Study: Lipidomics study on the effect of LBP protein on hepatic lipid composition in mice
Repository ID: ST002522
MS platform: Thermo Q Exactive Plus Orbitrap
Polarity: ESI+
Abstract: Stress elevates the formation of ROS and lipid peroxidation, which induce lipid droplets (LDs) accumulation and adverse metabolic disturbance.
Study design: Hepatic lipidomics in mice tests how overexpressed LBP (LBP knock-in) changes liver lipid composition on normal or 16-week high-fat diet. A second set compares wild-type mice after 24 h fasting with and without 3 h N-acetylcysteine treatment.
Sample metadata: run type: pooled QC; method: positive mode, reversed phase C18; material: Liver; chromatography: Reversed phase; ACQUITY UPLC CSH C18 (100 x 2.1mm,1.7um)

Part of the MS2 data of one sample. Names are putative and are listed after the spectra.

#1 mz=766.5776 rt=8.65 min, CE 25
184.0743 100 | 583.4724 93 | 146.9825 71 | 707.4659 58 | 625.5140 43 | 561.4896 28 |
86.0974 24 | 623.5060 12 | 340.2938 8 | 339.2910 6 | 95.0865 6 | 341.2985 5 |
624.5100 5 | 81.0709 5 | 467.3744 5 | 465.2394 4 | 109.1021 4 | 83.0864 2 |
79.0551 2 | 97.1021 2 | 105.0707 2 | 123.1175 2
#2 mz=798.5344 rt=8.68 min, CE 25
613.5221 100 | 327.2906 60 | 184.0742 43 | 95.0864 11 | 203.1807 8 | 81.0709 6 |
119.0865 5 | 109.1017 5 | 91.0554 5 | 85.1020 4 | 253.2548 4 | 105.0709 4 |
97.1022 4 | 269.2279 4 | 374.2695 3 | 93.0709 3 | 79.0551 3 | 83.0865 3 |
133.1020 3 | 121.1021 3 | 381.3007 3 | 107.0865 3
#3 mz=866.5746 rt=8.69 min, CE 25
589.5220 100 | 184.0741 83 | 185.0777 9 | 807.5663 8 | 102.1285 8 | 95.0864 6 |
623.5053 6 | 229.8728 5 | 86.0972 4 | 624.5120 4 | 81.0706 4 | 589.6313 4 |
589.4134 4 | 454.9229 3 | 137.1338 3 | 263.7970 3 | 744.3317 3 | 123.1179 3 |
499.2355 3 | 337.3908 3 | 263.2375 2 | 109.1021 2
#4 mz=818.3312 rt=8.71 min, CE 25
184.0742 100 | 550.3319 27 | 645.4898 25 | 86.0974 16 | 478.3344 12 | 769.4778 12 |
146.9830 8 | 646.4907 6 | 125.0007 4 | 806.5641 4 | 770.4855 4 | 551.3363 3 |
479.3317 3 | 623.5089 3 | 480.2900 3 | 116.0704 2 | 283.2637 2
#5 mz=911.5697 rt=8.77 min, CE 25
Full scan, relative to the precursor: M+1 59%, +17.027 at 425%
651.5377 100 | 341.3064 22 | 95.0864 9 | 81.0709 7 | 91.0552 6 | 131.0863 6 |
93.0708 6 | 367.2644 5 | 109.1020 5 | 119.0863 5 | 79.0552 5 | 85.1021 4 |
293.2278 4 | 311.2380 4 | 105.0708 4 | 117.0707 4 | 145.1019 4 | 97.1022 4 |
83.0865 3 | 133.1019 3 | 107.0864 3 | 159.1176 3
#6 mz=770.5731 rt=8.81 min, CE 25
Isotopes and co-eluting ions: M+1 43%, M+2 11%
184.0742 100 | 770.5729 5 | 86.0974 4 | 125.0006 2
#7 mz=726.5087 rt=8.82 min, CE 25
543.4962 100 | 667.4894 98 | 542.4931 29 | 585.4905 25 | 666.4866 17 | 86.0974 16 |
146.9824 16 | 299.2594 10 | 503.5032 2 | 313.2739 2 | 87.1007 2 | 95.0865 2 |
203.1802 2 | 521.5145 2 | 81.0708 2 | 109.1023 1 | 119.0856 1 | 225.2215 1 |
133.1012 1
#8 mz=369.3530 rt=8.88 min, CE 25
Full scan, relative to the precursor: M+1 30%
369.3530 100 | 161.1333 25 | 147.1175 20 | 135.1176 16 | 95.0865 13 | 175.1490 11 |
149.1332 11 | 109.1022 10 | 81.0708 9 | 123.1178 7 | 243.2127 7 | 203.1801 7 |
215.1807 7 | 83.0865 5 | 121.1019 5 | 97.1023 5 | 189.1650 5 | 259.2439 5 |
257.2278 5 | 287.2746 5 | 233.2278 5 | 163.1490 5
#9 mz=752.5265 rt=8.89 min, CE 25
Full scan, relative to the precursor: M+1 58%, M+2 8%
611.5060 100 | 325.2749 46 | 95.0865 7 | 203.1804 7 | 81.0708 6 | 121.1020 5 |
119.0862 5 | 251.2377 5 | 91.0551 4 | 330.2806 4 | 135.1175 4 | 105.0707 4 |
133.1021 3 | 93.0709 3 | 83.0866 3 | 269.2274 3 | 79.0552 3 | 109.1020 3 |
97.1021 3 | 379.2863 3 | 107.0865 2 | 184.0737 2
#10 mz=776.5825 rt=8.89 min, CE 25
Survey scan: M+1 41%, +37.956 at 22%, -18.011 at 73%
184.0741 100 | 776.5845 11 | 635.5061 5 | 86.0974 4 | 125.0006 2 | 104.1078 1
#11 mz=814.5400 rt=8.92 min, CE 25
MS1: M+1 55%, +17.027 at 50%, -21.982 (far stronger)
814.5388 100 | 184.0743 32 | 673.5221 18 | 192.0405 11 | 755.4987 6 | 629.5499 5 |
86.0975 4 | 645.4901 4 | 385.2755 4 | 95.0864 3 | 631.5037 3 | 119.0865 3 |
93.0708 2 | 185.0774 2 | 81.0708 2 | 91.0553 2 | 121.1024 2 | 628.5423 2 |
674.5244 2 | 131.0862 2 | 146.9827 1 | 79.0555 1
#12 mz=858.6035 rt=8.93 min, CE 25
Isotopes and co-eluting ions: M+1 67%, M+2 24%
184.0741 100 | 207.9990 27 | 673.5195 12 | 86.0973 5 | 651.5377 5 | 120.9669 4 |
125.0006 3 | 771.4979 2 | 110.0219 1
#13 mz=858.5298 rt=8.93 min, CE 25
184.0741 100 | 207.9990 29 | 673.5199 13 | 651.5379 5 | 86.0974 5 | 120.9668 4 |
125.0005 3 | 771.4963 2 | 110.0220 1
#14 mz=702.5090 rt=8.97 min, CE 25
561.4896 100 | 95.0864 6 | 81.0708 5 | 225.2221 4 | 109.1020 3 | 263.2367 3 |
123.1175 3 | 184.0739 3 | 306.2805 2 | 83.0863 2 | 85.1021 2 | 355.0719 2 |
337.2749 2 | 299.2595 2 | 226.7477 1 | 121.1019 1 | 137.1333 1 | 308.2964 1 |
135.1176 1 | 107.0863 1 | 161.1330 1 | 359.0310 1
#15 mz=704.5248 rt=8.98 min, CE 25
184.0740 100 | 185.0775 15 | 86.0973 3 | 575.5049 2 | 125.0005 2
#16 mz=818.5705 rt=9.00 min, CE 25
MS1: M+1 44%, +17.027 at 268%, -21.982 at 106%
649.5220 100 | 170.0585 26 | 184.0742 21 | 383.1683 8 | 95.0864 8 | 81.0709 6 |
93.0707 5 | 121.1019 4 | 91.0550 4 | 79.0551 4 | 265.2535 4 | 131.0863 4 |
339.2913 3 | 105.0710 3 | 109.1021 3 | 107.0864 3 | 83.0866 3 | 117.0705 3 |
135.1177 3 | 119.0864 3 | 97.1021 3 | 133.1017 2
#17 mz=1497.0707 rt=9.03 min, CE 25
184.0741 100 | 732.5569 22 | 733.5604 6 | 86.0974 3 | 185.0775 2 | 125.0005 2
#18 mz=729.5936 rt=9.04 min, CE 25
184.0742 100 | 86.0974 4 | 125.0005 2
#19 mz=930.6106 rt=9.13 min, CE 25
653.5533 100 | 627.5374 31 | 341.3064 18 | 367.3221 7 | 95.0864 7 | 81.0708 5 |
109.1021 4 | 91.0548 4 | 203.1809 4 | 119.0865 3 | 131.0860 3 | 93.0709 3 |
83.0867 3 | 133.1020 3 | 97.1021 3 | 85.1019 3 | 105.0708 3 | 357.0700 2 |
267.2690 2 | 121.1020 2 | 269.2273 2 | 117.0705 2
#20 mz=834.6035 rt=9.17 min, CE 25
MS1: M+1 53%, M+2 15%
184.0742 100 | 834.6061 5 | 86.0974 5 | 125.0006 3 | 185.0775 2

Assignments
1 (766.5776): Composition C44H81NO7P+; not identified further. Likely class: Glycerophospholipids.
Fragment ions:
- 81.0709 = C6H9+
- 86.0974 = C5H12N+
- 95.0865 = C7H11+
- 184.0743 = C5H15NO4P+
- 339.2910 = C21H39O3+
- 583.4724 = C31H68O7P+
- 623.5060 = C34H72O7P+
2 (798.5344): Lipid: PS 37:4 (C43H76NO10P, [M+H]+).
Fragment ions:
- 81.0709 = C6H9+
- 85.1020 = C6H13+
- 91.0554 = C7H7+
- 95.0864 = C7H11+
- 109.1017 = C8H13+
- 119.0865 = C9H11+
- 203.1807 = C15H23+
- 613.5221 = C40H69O4+
3 (866.5746): Precursor ion composition C51H81NO8P+; no structure assigned.
Fragment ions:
- 86.0972 = C5H12N+
- 95.0864 = C7H11+
- 102.1285 = C6H16N+
- 184.0741 = C5H15NO4P+
- 589.5220 = C38H69O4+
- 623.5053 = C34H72O7P+
4 (818.3312): Not annotated.
5 (911.5697): [M+H]+ of PI 40:6, C49H83O13P. (p = 0.95).
Fragment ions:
- 79.0552 = C6H7+
- 81.0709 = C6H9+
- 85.1021 = C6H13+
- 91.0552 = C7H7+
- 93.0708 = C7H9+
- 95.0864 = C7H11+
- 105.0708 = C8H9+
- 109.1020 = C8H13+
- 119.0863 = C9H11+
- 131.0863 = C10H11+
- 311.2380 = C15H36O4P+
- 367.2644 = C18H40O5P+
6 (770.5731): Composition C43H81NO8P+; not identified further. Likely class: Glycerophospholipids.
Fragment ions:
- 184.0742 = C5H15NO4P+
- 770.5729 = C43H81NO8P+ (precursor)
7 (726.5087): C40H73NO8P+; most likely C40H72NO8P as [M+H]+. No structure assigned. Likely class: Glycerophospholipids. (p = 0.97).
Fragment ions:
- 86.0974 = C5H12N+
- 299.2594 = C18H35O3+
- 543.4962 = C33H68O3P+
- 585.4905 = C38H65O4+
8 (369.3530): Composition C27H45+; not identified further. Likely class: Steroids and steroid derivatives.
Fragment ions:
- 81.0708 = C6H9+
- 83.0865 = C6H11+
- 95.0865 = C7H11+
- 97.1023 = C7H13+
- 109.1022 = C8H13+
- 121.1019 = C9H13+
- 123.1178 = C9H15+
- 135.1176 = C10H15+
- 147.1175 = C11H15+
- 149.1332 = C11H17+
- 161.1333 = C12H17+
- 163.1490 = C12H19+
- 175.1490 = C13H19+
- 189.1650 = C14H21+
- 215.1807 = C16H23+
- 233.2278 = C17H29+
- 243.2127 = C18H27+
- 257.2278 = C19H29+
- 259.2439 = C19H31+
- 287.2746 = C21H35+
- 369.3530 = C27H45+ (precursor)
9 (752.5265): phosphatidylethanolamine; PE 37:5; C42H74NO8P; [M+H]+.
Fragment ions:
- 81.0708 = C6H9+
- 91.0551 = C7H7+
- 95.0865 = C7H11+
- 119.0862 = C9H11+
- 121.1020 = C9H13+
- 203.1804 = C15H23+
10 (776.5825): Composition C42H83NO9P+; not identified further. Likely class: Glycerophospholipids. (p = 0.92).
Fragment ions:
- 86.0974 = C5H12N+
- 184.0741 = C5H15NO4P+
- 635.5061 = C35H72O7P+
- 776.5845 = C42H83NO9P+ (precursor)
11 (814.5400): Composition C45H78NNaO8P+; not identified further. Likely class: Glycerophospholipids. (p = 0.95).
Fragment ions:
- 81.0708 = C6H9+
- 86.0975 = C5H12N+
- 91.0553 = C7H7+
- 93.0708 = C7H9+
- 95.0864 = C7H11+
- 119.0865 = C9H11+
- 121.1024 = C9H13+
- 131.0862 = C10H11+
- 146.9827 = C2H5NaO4P+
- 192.0405 = C4H12NNaO4P+
- 673.5221 = C43H70NaO4+
- 814.5388 = C45H78NNaO8P+ (precursor)
12 (858.6035): Level 3: PC 42:8 | C50H84NO8P | [M+H]+.
Fragment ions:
- 86.0973 = C5H12N+
- 184.0741 = C5H15NO4P+
13 (858.5298): Composition C46H78NNaO10P+; not identified further. Likely class: Glycerophospholipids. (p = 0.94).
Fragment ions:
- 86.0974 = C5H12N+
- 207.9990 = C3H8NNaO6P+
14 (702.5090): [M+H]+ of PE 33:2, C38H72NO8P (rule-based lipid annotation).
Fragment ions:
- 81.0708 = C6H9+
- 95.0864 = C7H11+
15 (704.5248): C38H75NO8P+; most likely C38H74NO8P as [M+H]+. No structure assigned. Likely class: Glycerophospholipids.
Fragment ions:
- 184.0740 = C5H15NO4P+
16 (818.5705): Ion formula probably C45H82NNaO8P+.
Fragment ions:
- 79.0551 = C6H7+
- 81.0709 = C6H9+
- 91.0550 = C7H7+
- 93.0707 = C7H9+
- 95.0864 = C7H11+
- 121.1019 = C9H13+
17 (1497.0707): [2M+NH4]+ of PE 36:4, C41H74NO8P. Another ion of the same compound would help confirm this.
18 (729.5936): [M+H]+ of SM 36:2;O2, C41H81N2O6P. (p = 0.97).
Fragment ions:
- 86.0974 = C5H12N+
- 184.0742 = C5H15NO4P+
19 (930.6106): Level 3: PI 40:5 | C49H85O13P | [M+NH4]+.
Fragment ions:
- 81.0708 = C6H9+
- 95.0864 = C7H11+
- 109.1021 = C8H13+
20 (834.6035): [M+H]+ of PC 40:6, C48H84NO8P. (p = 0.98).
Fragment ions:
- 86.0974 = C5H12N+
- 184.0742 = C5H15NO4P+
- 834.6061 = C48H85NO8P+ (precursor)
